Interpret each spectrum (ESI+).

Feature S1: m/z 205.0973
strong (>30%): 146.0600 [C9H8NO+ (C2H5NO lost)] 187.0866 [C11H11N2O+ (H2O lost)] 188.0707 [C11H10NO2+ (NH3 lost)] 205.0970 [C11H13N2O2+ (precursor)]
medium (5-30%): 118.0650 [C8H8N+ (C3H5NO2 lost)] 158.0840 [C10H10N2+•] 159.0919 [C10H11N2+ (CH2O2 lost)] 190.0735
weak (<5%): 70.0653 132.0804 144.0811 [C10H10N+ (CH3NO2 lost)] 170.0595
Which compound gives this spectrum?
Likely formula C11H12N2O2 ([M+H]+, ion C11H13N2O2+). RT = 1.0 min

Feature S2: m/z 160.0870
strong (>30%): 143.0604 [C9H7N2+ (NH3 lost)] 160.0866 [C9H10N3+ (precursor)]
medium (5-30%): 118.0651 [C8H8N+ (CH2N2 lost)]
weak (<5%): 72.0810 90.0914 101.0595 113.9638 131.9741
Annotation?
Likely formula C9H9N3 ([M+H]+, ion C9H10N3+). RT = 1.0 min.
Candidates for C9H9N3 [M+H]+, with the chance of each: 1H-indole-3-carboximidamide, N=C(N)c1c[nH]c2ccccc12: 0.27; not listed: 0.73

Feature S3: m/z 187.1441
strong (>30%): 86.0965 [C5H12N+ (C4H7NO2 lost)] 128.1071 [C7H14NO+ (C2H5NO lost)] 145.1336 [C7H17N2O+ (C2H2O lost)] 146.0601
medium (5-30%): 72.0447 [C3H6NO+ (C6H13NO lost)] 100.0756 [C5H10NO+ (C4H9NO lost)] 103.1230 [C5H15N2+ (C4H4O2 lost)] 114.0916 [C6H12NO+ (C3H7NO lost)] 117.1020 [C5H13N2O+ (C4H6O lost)] 118.0651 131.1181 [C6H15N2O+ (C3H4O lost)] 144.0809 170.1541 187.1440 [C9H19N2O2+ (precursor)]
weak (<5%): 57.0703 [C4H9+ (C5H10N2O2 lost)] 69.0703 72.0809 85.0649 99.0916 142.1232 159.1493 169.1340 170.0600
Annotation?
Likely formula C9H18N2O2 ([M+H]+, ion C9H19N2O2+). RT = 1.0 min.
Candidates for C9H18N2O2 [M+H]+, with the chance of each: N-(5-acetamidopentyl)acetamide, CC(=O)NCCCCCNC(C)=O: 0.14; N-(4-acetamidobutyl)propanamide, CCC(=O)NCCCCNC(C)=O (in silico): 0.05; not listed: 0.81

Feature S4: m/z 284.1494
strong (>30%): 105.0699 [C8H9+ (C6H13NO5 lost)] 134.0965 [C9H12N+ (C5H10O5 lost)] 266.1387 [C14H20NO4+ (H2O lost)]
medium (5-30%): 248.1278 [C14H18NO3+ (2 H2O lost)]
weak (<5%): 60.9172 163.9804 171.0080 183.9269 200.1073 201.1064 206.0945 206.1160 258.0483 260.9198
What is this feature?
Likely formula C14H21NO5 ([M+H]+, ion C14H22NO5+). RT = 1.0 min.
Candidates for C14H21NO5 [M+H]+, with the chance of each: 3,4,5,6-tetrahydroxy-2-(2-phenylethylamino)hexanal, O=CC(NCCc1ccccc1)C(O)C(O)C(O)CO: 0.14; OCC1OC(O)(CNCCc2ccccc2)C(O)C1O (in silico): 0.05; OC1COC(O)(CNCCc2ccccc2)C(O)C1O (in silico): 0.05; OCC1(O)OC(CNCCc2ccccc2)C(O)C1O: 0.03; not listed: 0.73

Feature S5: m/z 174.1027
strong (>30%): 130.0652 [C9H8N+ (CH4N2 lost)] 174.1026 [C10H12N3+ (precursor)]
medium (5-30%): 157.0761 [C10H9N2+ (NH3 lost)]
weak (<5%): 86.0603 146.0602
What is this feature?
Likely formula C10H11N3 ([M+H]+, ion C10H12N3+). RT = 1.0 min

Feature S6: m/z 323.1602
strong (>30%): 144.0808 [C10H10N+ (C6H13NO5 lost)]
medium (5-30%): 70.0654 [C4H8N+] 121.0285 [C7H5O2+] 156.0807 [C11H10N+ (C5H13NO5 lost)] 174.0765 [C7H12NO4+ (C9H11NO lost)] 185.1072 [C12H13N2+ (C4H10O5 lost)] 235.1078 [C12H15N2O3+ (C4H8O2 lost)] 236.0911 [C12H14NO4+ (C4H9NO lost)] 276.1229 [C15H18NO4+ (CH5NO lost)] 288.1238 [C16H18NO4+ (H2O + NH3 lost)] 305.1494 [C16H21N2O4+ (H2O lost)]
weak (<5%): 71.0608 115.0864 158.0969 172.1084 192.1019 217.0968 253.1192 258.1129
Annotation?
Likely formula C16H22N2O5 ([M+H]+, ion C16H23N2O5+). RT = 1.0 min.
Candidates for C16H22N2O5 [M+H]+, with the chance of each: OCC1OC(O)C(NCCc2c[nH]c3ccccc23)C(O)C1O (in silico): 0.07; NCCc1cn(C2OC(CO)C(O)C(O)C2O)c2ccccc12: 0.06; OCC1OC(NCCc2c[nH]c3ccccc23)C(O)C(O)C1O (in silico): 0.03; not listed: 0.84

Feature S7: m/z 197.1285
strong (>30%): 197.1285 [C10H17N2O2+ (precursor)]
medium (5-30%): 83.0605 [C4H7N2+ (C6H10O2 lost)] 179.1179 [C10H15N2O+ (H2O lost)]
weak (<5%): 69.0704 [C5H9+ (C5H8N2O2 lost)] 70.0654 [C4H8N+ (C6H9NO2 lost)] 72.0813 73.0285 [C3H5O2+ (C7H12N2 lost)] 73.0650 84.0809 [C5H10N+ (C5H7NO2 lost)] 86.0964 [C5H12N+ (C5H5NO2 lost)] 95.0605 [C5H7N2+ (C5H10O2 lost)] 97.0763 [C5H9N2+ (C5H8O2 lost)] 101.0592 105.0701 [C8H9+ (C2H8N2O2 lost)] 109.0763 [C6H9N2+ (C4H8O2 lost)] 111.0550 [C5H7N2O+ (C5H10O lost)] 112.0752 [C6H10NO+ (C4H7NO lost)] 122.0683 123.0916 [C7H11N2+ (C3H6O2 lost)] 124.0403 [C6H6NO2+ (C4H11N lost)] 134.0966 [C9H12N+ (CH5NO2 lost)] 137.1072 [C8H13N2+ (C2H4O2 lost)] 146.8449 151.0751 [C9H11O2+ (CH6N2 lost)] 151.1232 [C9H15N2+ (CH2O2 lost)] 161.1070 [C10H13N2+ (2 H2O lost)] 167.1177 [C9H15N2O+ (CH2O lost)] 169.1332 [C9H17N2O+ (CO lost)] 179.0819 179.1546 180.1022 [C10H14NO2+ (NH3 lost)]
Annotation?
Composition C10H17N2O2+; not identified further. RT = 1.1 min

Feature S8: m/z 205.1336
strong (>30%): 205.1334 [C12H17N2O+ (precursor)]
medium (5-30%): 146.0601 [C9H8NO+ (C3H9N lost)] 158.0840 [C10H10N2+•] 160.1122 [C11H14N+ (CH3NO lost)] 177.1025 [C10H13N2O+ (C2H4 lost)] 187.0866 187.1230 [C12H15N2+ (H2O lost)] 188.0707 190.0738
weak (<5%): 53.0242 69.8998 70.0654 [C4H8N+ (C8H9NO lost)] 83.0607 [C4H7N2+ (C8H10O lost)] 91.0540 [C7H7+ (C5H10N2O lost)] 107.0493 118.0652 [C8H8N+ (C4H9NO lost)] 121.0648 [C8H9O+ (C4H8N2 lost)] 127.0498 128.0537 129.0554 132.0443 [C8H6NO+ (C4H11N lost)] 145.0761 [C9H9N2+ (C3H8O lost)] 159.0916 [C10H11N2+ (C2H6O lost)] 160.0759 164.0706
Annotation?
Composition C12H17N2O+; not identified further. RT = 1.1 min

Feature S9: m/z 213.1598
strong (>30%): 195.1493 [C11H19N2O+ (H2O lost)] 213.1597 [C11H21N2O2+ (precursor)]
medium (5-30%): 151.1231 [C9H15N2+ (C2H6O2 lost)] 165.1387 [C10H17N2+ (CH4O2 lost)]
weak (<5%): 108.0687 153.1021 [C8H13N2O+ (C3H8O lost)] 165.1019 [C9H13N2O+ (C2H8O lost)] 166.1467 167.1541 195.1138
Identity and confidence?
Composition C11H21N2O2+; not identified further. RT = 1.2 min

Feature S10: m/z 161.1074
strong (>30%): 144.0808 [C10H10N+ (NH3 lost)]
medium (5-30%): 144.0448 161.1073 [C10H13N2+ (precursor)]
weak (<5%): 120.0444
Best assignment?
Composition C10H13N2+; not identified further. RT = 1.2 min

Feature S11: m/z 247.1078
strong (>30%): 121.0649 [C8H9O+ (C5H6N2O2 lost)] 247.1079 [C13H15N2O3+ (precursor)]
medium (5-30%): 124.0871 127.0507 [C5H7N2O2+ (C8H8O lost)] 127.0865 [C6H11N2O+ (C7H4O2 lost)] 146.0603 [C9H8NO+ (C4H7NO2 lost)] 161.0710 [C9H9N2O+ (C4H6O2 lost)] 187.0867 [C11H11N2O+ (C2H4O2 lost)] 188.0704 [C11H10NO2+ (C2H5NO lost)] 201.1017 [C12H13N2O+ (CH2O2 lost)] 229.0966 [C13H13N2O2+ (H2O lost)] 230.0815 [C13H12NO3+ (NH3 lost)]
weak (<5%): 60.0812 [C3H10N+ (C10H5NO3 lost)] 60.9066 70.0654 [C4H8N+ (C9H7NO3 lost)] 90.9375 91.0545 [C7H7+ (C6H8N2O3 lost)] 109.0755 [C6H9N2+ (C7H6O3 lost)] 111.0754 120.0573 [C8H8O+•] 120.1278 159.0919 [C10H11N2+ (C3H4O3 lost)] 171.0923 [C11H11N2+ (C2H4O3 lost)] 185.1079 [C12H13N2+ (CH2O3 lost)] 229.1331
What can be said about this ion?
Likely formula C13H14N2O3 ([M+H]+, ion C13H15N2O3+). RT = 1.2 min.
Candidates for C13H14N2O3 [M+H]+, with the chance of each: Cc1cc(C(=O)NCCc2ccc(O)cc2)no1 (in silico): 0.06; 2-cyano-3-hydroxy-N-[2-(4-hydroxyphenyl)ethyl]but-2-enamide, CC(O)=C(C#N)C(=O)NCCc1ccc(O)cc1: 0.04; not listed: 0.90

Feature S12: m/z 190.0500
strong (>30%): 162.0550 [C9H8NO2+ (CO lost)] 190.0499 [C10H8NO3+ (precursor)]
What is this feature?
Likely formula C10H7NO3 ([M+H]+, ion C10H8NO3+). RT = 1.2 min.
Candidates for C10H7NO3 [M+H]+, with the chance of each: Kynurenic acid, O=C(O)c1cc(=O)c2ccccc2[nH]1: 0.49; (8-hydroxyquinolin-2-yl) formate, O=COc1ccc2cccc(O)c2n1: 0.05; not listed: 0.46

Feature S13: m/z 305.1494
strong (>30%): 144.0807 [C10H10N+ (C6H11NO4 lost)]
medium (5-30%): 156.0812 [C11H10N+ (C5H11NO4 lost)] 185.1076 [C12H13N2+ (C4H8O4 lost)] 276.1231 [C15H18NO4+ (CH3N lost)] 287.1390 [C16H19N2O3+ (H2O lost)] 288.1231 [C16H18NO4+ (NH3 lost)] 305.1454
weak (<5%): 160.0766 [C10H10NO+ (C6H11NO3 lost)] 172.0390 [C10H6NO2+ (C6H15NO2 lost)] 208.1320
Identity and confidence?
Composition C16H21N2O4+; not identified further. RT = 1.2 min.
Candidates, with the chance of each: NCCc1cn(C2OC(CO)C(O)C(O)C2O)c2ccccc12 as [M+H-H2O]+: 0.21; OCC1OC(n2c3c(c4ccccc42)CCNC3)C(O)C1O as [M+H]+ (in silico): 0.09; not listed: 0.70

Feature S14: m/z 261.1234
strong (>30%): 70.0654 [C4H8N+ (C10H9NO3 lost)] 197.1285 261.1220 [C14H17N2O3+ (precursor)]
medium (5-30%): 86.0966 [C5H12N+ (C9H5NO3 lost)] 107.0491 [C7H7O+ (C7H10N2O2 lost)] 121.0648 [C8H9O+ (C6H8N2O2 lost)] 132.1023 136.0756 [C8H10NO+ (C6H7NO2 lost)] 155.0814 [C7H11N2O2+ (C7H6O lost)] 161.0705 [C9H9N2O+ (C5H8O2 lost)] 169.1331 201.1017 [C12H13N2O+ (C2H4O2 lost)] 233.1289 [C13H17N2O2+ (CO lost)] 243.1123 [C14H15N2O2+ (H2O lost)] 244.1087
Identity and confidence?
Composition C14H17N2O3+; not identified further. Class: Carboxylic acids and derivatives. RT = 1.2 min

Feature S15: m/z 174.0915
strong (>30%): 174.0911 [C11H12NO+ (precursor)]
medium (5-30%): 130.0652 [C9H8N+ (C2H4O lost)] 146.0601 [C9H8NO+ (C2H4 lost)] 157.0762
weak (<5%): 53.0512 59.9494 132.0804 [C9H10N+ (C2H2O lost)] 133.1417 156.1381
Annotation?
Composition C11H12NO+; not identified further. RT = 1.2 min

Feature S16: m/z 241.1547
strong (>30%): 223.1442 [C12H19N2O2+ (H2O lost)] 241.1547 [C12H21N2O3+ (precursor)]
medium (5-30%): 106.0649 [C7H8N+ (C5H13NO3 lost)] 163.1224 [C10H15N2+ (C2H6O3 lost)] 181.1335 [C10H17N2O+ (C2H4O2 lost)] 195.1496 [C11H19N2O+ (CH2O2 lost)] 197.1287 [C10H17N2O2+ (C2H4O lost)] 211.1439 [C11H19N2O2+ (CH2O lost)]
weak (<5%): 84.0807 [C5H10N+ (C7H11NO3 lost)] 97.9885 109.0759 [C6H9N2+ (C6H12O3 lost)] 127.0856 [C6H11N2O+ (C6H10O2 lost)] 151.1232 [C9H15N2+ (C3H6O3 lost)] 152.1303 165.1383 [C10H17N2+ (C2H4O3 lost)] 169.0973 [C8H13N2O2+ (C4H8O lost)] 179.1178 [C10H15N2O+ (C2H6O2 lost)] 182.0968 193.1348
What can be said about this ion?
Likely formula C12H20N2O3 ([M+H]+, ion C12H21N2O3+). RT = 1.3 min

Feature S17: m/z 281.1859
strong (>30%): 86.0965 [C5H12N+ (C10H13NO3 lost)] 147.0916 [C9H11N2+ (C6H14O3 lost)] 264.1141 281.1859 [C15H25N2O3+ (precursor)]
medium (5-30%): 69.0701 [C5H9+] 103.1230 [C5H15N2+ (C10H10O3 lost)] 131.0603 [C8H7N2+ (C7H18O3 lost)] 137.0594 [C8H9O2+ (C7H16N2O lost)] 179.0704 [C10H11O3+ (C5H14N2 lost)] 235.1803 [C14H23N2O+ (CH2O2 lost)] 237.1031 240.1523 247.0862 264.1589 [C15H22NO3+ (NH3 lost)]
weak (<5%): 130.9726
Identity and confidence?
Composition C15H25N2O3+; not identified further. RT = 1.3 min

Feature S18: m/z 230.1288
strong (>30%): 109.0759 [C6H9N2+ (C7H7NO lost)] 230.1288 [C13H16N3O+ (precursor)]
medium (5-30%): 84.0809 [C5H10N+ (C8H6N2O lost)] 86.0966 [C5H12N+ (C8H4N2O lost)] 105.0332 [C7H5O+ (C6H11N3 lost)] 110.0602 [C6H8NO+ (C7H8N2 lost)] 116.0707 117.0742 121.0645 [C8H9O+ (C5H7N3 lost)] 130.0650 [C9H8N+ (C4H8N2O lost)] 145.0759 [C9H9N2+ (C4H7NO lost)] 212.1188 [C13H14N3+ (H2O lost)] 213.1024 [C13H13N2O+ (NH3 lost)] 213.1379
weak (<5%): 84.9593
What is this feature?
Likely formula C13H15N3O ([M+H]+, ion C13H16N3O+). RT = 1.3 min.
Candidates for C13H15N3O [M+H]+, with the chance of each: O=C(NCCCc1cnc[nH]1)c1ccccc1 (in silico): 0.17; N-[2-(3-methylimidazol-4-yl)ethyl]benzamide, Cn1cncc1CCNC(=O)c1ccccc1: 0.10; not listed: 0.73

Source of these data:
Source given for the study: environmental samples
Instrument: Q Exactive
Preparation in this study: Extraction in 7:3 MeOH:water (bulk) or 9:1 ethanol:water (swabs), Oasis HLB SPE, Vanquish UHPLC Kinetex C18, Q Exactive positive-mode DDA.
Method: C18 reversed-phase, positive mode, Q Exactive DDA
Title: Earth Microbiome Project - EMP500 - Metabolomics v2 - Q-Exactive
